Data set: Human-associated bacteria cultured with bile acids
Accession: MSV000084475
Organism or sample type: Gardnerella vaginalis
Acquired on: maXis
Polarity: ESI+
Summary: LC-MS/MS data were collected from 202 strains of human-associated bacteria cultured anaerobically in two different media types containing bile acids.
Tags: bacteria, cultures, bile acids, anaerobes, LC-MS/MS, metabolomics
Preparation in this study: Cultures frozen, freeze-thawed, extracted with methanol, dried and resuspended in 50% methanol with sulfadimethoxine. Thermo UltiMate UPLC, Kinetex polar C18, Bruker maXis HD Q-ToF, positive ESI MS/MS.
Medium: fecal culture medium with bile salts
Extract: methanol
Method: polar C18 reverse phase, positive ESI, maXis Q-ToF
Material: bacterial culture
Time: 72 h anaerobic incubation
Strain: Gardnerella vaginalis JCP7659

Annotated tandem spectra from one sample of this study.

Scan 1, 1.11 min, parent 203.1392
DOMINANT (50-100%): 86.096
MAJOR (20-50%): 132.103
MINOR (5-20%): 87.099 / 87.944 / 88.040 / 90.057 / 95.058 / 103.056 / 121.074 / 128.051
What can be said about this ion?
Ion C9H19N2O3+, likely [M+H]+ of C9H18N2O3; structure open. Class: Carboxylic acids and derivatives. Confidence 0.94.
Fragment ions: 86.096 C5H12N+ loss of C4H7NO3
Structure candidates for C9H18N2O3 [M+H]+, most likely first: Ala-Leu, CC(C)CC(NC(=O)C(C)N)C(=O)O 26%; Leu-ala, CC(C)CC(N)C(=O)NC(C)C(=O)O 12%; Ala-Ile, CCC(C)C(NC(=O)C(C)N)C(=O)O 10%; not listed 52%

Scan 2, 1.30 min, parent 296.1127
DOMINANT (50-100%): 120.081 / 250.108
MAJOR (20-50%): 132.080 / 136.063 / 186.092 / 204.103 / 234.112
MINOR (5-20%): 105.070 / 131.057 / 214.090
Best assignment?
Ion C14H18NO6+, likely [M+H]+ of C14H17NO6; structure open. Confidence 0.86.
Fragment ions: 105.070 C8H9+ loss of C6H9NO6; 120.081 C8H10N+ loss of C6H8O6; 132.080 C9H10N+ loss of C5H8O6; 186.092 C12H12NO+ loss of C2H6O5; 234.112 C13H16NO3+ loss of CH2O3; 250.108 C13H16NO4+ loss of CH2O2
Structure candidates for C14H17NO6 [M+H]+, most likely first: 2-[[(1R)-1-carboxy-2-phenylethyl]amino]pentanedioic acid, O=C(O)CCC(NC(Cc1ccccc1)C(=O)O)C(=O)O 19%; not listed 81%

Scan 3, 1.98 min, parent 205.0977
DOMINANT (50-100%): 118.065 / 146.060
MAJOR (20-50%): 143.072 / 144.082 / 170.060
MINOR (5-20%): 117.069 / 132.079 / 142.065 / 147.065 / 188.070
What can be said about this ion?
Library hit: Tryptophan; C11H12N2O2; [M+H]+; c1(CC(N)C(=O)O)c[nH]c2ccccc12.
Fragment ions: 117.069 C9H9+ loss of C2H4N2O2; 118.065 C8H8N+ (*c1c[nH]c2ccccc12); 142.065 C10H8N+ loss of CH5NO2; 143.072 C10H9N+•; 146.060 C9H8NO+ loss of C2H5NO; 170.060 C11H8NO+ loss of H2O + NH3; 188.070 C11H10NO2+ loss of NH3

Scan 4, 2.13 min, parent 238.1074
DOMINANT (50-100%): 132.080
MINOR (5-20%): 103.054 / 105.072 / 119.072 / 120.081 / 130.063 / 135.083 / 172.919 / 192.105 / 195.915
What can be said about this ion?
Ion C12H16NO4+, likely [M+H]+ of C12H15NO4; structure open. Class: Carboxylic acids and derivatives. Confidence 0.93.
Fragment ions: 103.054 C8H7+ loss of C4H9NO4; 120.081 C8H10N+ loss of C4H6O4; 132.080 C9H10N+ loss of C3H6O4

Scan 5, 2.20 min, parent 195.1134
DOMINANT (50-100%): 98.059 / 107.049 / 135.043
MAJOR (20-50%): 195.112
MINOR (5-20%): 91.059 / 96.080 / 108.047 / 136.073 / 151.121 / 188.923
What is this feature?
Composition C10H15N2O2+; not identified further. Confidence 1.00.
Fragment ions: 96.080 C6H10N+ loss of C4H5NO2; 98.059 C5H8NO+ loss of C5H7NO; 107.049 C7H7O+ loss of C3H8N2O; 135.043 C8H7O2+ loss of C2H8N2; 195.112 C10H15N2O2+ (precursor)

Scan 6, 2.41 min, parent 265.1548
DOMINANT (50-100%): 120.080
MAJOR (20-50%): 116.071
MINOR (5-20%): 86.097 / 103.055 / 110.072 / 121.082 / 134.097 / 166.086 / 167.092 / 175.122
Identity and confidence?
Ion C14H21N2O3+, likely [M+H]+ of C14H20N2O3; structure open. Class: Carboxylic acids and derivatives. Confidence 0.91.
Fragment ions: 86.097 C5H12N+ loss of C9H9NO3; 103.055 C8H7+ loss of C6H14N2O3; 116.071 C5H10NO2+ loss of C9H11NO; 120.080 C8H10N+ loss of C6H11NO3; 134.097 C9H12N+ loss of C5H9NO3; 166.086 C9H12NO2+ loss of C5H9NO

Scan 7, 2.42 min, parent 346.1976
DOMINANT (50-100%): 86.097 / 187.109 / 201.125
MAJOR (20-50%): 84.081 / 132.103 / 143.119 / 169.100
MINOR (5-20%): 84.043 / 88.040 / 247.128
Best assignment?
Composition C15H28N3O6+; not identified further. Confidence 0.99.
Fragment ions: 84.081 C5H10N+; 86.097 C5H12N+; 88.040 C3H6NO2+; 132.103 C6H14NO2+; 201.125 C12H15N3+•; 247.128 C10H19N2O5+ loss of C5H9NO
Structure candidates for C15H27N3O6 [M+H]+, most likely first: Val-Asp-Ile, CCC(C)C(NC(=O)C(CC(=O)O)NC(=O)C(N)C(C)C)C(=O)O 14%; Leu-Asp-Val, CC(C)CC(N)C(=O)NC(CC(=O)O)C(=O)NC(C(=O)O)C(C)C 8%; Asp-Val-Ile, CCC(C)C(NC(=O)C(NC(=O)C(N)CC(=O)O)C(C)C)C(=O)O 5%; Val-Asp-Leu, CC(C)CC(NC(=O)C(CC(=O)O)NC(=O)C(N)C(C)C)C(=O)O 4%; CCCC(N)C(=O)NC(CC(=O)O)C(=O)NC(CC(C)C)C(=O)O (in silico) 3%; not listed 66%

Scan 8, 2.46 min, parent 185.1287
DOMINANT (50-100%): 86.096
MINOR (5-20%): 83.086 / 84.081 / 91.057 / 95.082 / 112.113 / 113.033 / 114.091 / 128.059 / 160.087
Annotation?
Composition C9H17N2O2+; not identified further. Confidence 0.94.
Fragment ions: 83.086 C6H11+ loss of C3H6N2O2; 84.081 C5H10N+ loss of C4H7NO2; 86.096 C5H12N+ loss of C4H5NO2; 112.113 C7H14N+ loss of C2H3NO2; 114.091 C6H12NO+ loss of C3H5NO

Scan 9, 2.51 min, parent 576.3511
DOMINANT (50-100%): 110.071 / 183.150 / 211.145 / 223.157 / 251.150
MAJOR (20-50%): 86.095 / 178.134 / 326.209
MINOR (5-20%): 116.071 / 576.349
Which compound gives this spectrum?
Ion C28H46N7O6+, likely [M+H]+ of C28H45N7O6; structure open. Class: Polypeptides. Confidence 0.96.
Fragment ions: 86.095 C5H12N+; 110.071 C5H8N3+; 116.071 C5H10NO2+; 178.134 C10H16N3+; 183.150 C10H19N2O+; 211.145 C11H19N2O2+; 576.349 C28H46N7O6+ (precursor)
Structure candidates for C28H45N7O6 [M+H]+, most likely first: CC(C)CC(NC(=O)C1CCCN1C(=O)C(CC(C)C)NC(=O)C(N)Cc1cnc[nH]1)C(=O)N1CCCC1C(=O)O 13%; CCC(C)C(NC(=O)C1CCCN1C(=O)C(NC(=O)C(N)Cc1cnc[nH]1)C(C)CC)C(=O)N1CCCC1C(=O)O (in silico) 4%; CCC(C)C(NC(=O)C(N)Cc1cnc[nH]1)C(=O)N1CCCC1C(=O)NC(CC(C)C)C(=O)N1CCCC1C(=O)O (in silico) 3%; not listed 80%

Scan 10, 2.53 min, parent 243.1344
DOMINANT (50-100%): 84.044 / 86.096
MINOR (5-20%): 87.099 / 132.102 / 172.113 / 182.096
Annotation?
Composition C11H19N2O4+; not identified further. Class: Carboxylic acids and derivatives. Confidence 1.00.
Fragment ions: 84.044 C4H6NO+ loss of C7H13NO3; 86.096 C5H12N+ loss of C6H7NO4; 132.102 C6H14NO2+ loss of C5H5NO2

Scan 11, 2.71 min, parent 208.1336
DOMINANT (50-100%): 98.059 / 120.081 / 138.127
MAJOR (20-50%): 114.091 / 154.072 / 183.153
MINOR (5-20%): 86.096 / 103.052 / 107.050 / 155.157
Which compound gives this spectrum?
Composition C12H18NO2+; not identified further. Confidence 0.99.
Fragment ions: 86.096 C5H12N+ loss of C7H6O2; 107.050 C7H7O+ loss of C5H11NO; 114.091 C6H12NO+ loss of C6H6O; 120.081 C8H10N+ loss of C4H8O2; 138.127 C9H16N+ loss of C3H2O2

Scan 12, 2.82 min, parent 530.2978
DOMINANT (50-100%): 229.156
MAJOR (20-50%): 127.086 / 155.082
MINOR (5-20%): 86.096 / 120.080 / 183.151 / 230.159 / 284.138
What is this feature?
Ion C27H40N5O6+, likely [M+H]+ of C27H39N5O6; structure open. Confidence 0.96.
Fragment ions: 86.096 C5H12N+; 120.080 C8H10N+; 127.086 C6H11N2O+; 155.082 C7H11N2O2+; 229.156 C11H21N2O3+; 284.138 C16H18N3O2+
Structure candidates for C27H39N5O6 [M+H]+, most likely first: CCC(C)C(NC(=O)C1CCCN1C(=O)C(Cc1ccccc1)NC(=O)C1CCCN1C(=O)CN)C(=O)O 49%; CC(C)CC(NC(=O)C1CCCN1C(=O)C(Cc1ccccc1)NC(=O)C1CCCN1C(=O)CN)C(=O)O 21%; not listed 30%

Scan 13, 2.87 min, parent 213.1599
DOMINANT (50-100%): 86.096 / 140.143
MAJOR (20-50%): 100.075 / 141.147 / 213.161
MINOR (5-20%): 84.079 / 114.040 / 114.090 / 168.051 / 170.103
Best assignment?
Composition C11H21N2O2+; not identified further. Class: Carboxylic acids and derivatives. Confidence 0.97.
Fragment ions: 86.096 C5H12N+ loss of C6H9NO2; 100.075 C5H10NO+ loss of C6H11NO; 140.143 C9H18N+ loss of C2H3NO2; 213.161 C11H21N2O2+ (precursor)

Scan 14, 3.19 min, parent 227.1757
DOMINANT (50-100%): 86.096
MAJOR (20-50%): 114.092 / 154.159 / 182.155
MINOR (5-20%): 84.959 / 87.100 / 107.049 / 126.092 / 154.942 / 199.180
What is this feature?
Ion C12H23N2O2+, likely [M+H]+ of C12H22N2O2; structure open. Class: Carboxylic acids and derivatives. Confidence 0.93.
Fragment ions: 86.096 C5H12N+ loss of C7H11NO2; 107.049 C7H7O+ loss of C5H16N2O; 114.092 C6H12NO+ loss of C6H11NO; 126.092 C7H12NO+ loss of C5H11NO; 154.159 C10H20N+ loss of C2H3NO2; 182.155 C11H20NO+ loss of CH3NO; 199.180 C11H23N2O+ loss of CO
Structure candidates for C12H22N2O2 [M+H]+, most likely first: Cyclo(L-leucyl-leucyl), CC(C)CC1NC(=O)C(CC(C)C)NC1=O 51%; Cyclo-(Leu-Ile), CCC(C)C1N=C(O)C(CC(C)C)N=C1O 4%; not listed 45%

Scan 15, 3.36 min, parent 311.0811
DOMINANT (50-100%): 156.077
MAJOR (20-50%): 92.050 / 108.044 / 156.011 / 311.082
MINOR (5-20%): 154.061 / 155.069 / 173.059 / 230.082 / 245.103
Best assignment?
[M+H]+ of Sulfadimethoxine (C12H14N4O4S); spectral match. COc1cc(NS(=O)(=O)c2ccc(N)cc2)nc(OC)n1 Ambiguous: Sulfadoxine (COc1ncnc(NS(=O)(=O)c2ccc(N)cc2)c1OC) fits too. (Benzene and substituted derivatives).
Fragment ions: 92.050 C6H6N+; 108.044 C6H6NO+; 154.061 C6H8N3O2+ loss of C6H7NO2S; 155.069 C6H9N3O2+•; 156.011 C6H6NO2S+ loss of C6H9N3O2; 156.077 C6H10N3O2+ loss of C6H5NO2S; 245.103 C12H13N4O2+ loss of H2O2S; 311.082 C12H15N4O4S+ (precursor)

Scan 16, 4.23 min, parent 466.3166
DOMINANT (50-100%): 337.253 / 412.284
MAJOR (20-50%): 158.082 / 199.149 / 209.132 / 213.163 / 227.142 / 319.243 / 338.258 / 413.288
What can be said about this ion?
Neutral formula C26H43NO6 ([M+H]+); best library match glycocholic acid, SMILES CC(CCC(=O)NCC(=O)O)C1CCC2C3C(O)CC4CC(O)CCC4(C)C3CC(O)C12C. Class: Steroids and steroid derivatives.
Fragment ions: 199.149 C15H19+; 209.132 C16H17+; 213.163 C16H21+; 227.142 C16H19O+; 319.243 C24H31+ loss of C2H13NO6; 337.253 C24H33O+ loss of C2H11NO5; 412.284 C26H38NO3+ loss of 3 H2O

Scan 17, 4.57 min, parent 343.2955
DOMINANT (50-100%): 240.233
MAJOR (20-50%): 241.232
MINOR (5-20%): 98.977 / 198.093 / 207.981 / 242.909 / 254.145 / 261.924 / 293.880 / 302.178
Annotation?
Composition C19H39N2O3+; not identified further. Class: Carboxylic acids and derivatives. Confidence 0.95.
Fragment ions: 240.233 C15H30NO+ loss of C4H9NO2

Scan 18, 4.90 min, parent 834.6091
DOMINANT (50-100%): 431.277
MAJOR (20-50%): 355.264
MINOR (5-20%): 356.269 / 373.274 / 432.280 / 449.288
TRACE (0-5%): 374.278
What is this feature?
Tentative composition C48H84NO10+. Confidence 0.61.
Fragment ions: 355.264 C24H35O2+; 373.274 C24H37O3+; 431.277 C26H39O5+; 449.288 C26H41O6+

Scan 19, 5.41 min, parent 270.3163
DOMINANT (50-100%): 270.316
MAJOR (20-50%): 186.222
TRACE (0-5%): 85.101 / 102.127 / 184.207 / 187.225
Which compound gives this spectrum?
Composition C18H40N+; not identified further. Class: Organonitrogen compounds. Confidence 1.00.
Fragment ions: 85.101 C6H13+ loss of C12H27N; 102.127 C6H16N+ loss of C12H24; 184.207 C12H26N+ loss of C6H14; 186.222 C12H28N+ loss of C6H12; 270.316 C18H40N+ (precursor)

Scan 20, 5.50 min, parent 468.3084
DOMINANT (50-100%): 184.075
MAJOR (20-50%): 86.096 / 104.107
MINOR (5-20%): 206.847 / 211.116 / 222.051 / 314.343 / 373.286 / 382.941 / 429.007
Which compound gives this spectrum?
Composition C22H47NO7P+; not identified further. Class: Glycerophospholipids. Confidence 0.98.
Fragment ions: 86.096 C5H12N+; 104.107 C5H14NO+; 184.075 C12H10NO+; 314.343 C20H44NO+ loss of C2H3O6P; 373.286 C21H42O3P+ loss of CH5NO4
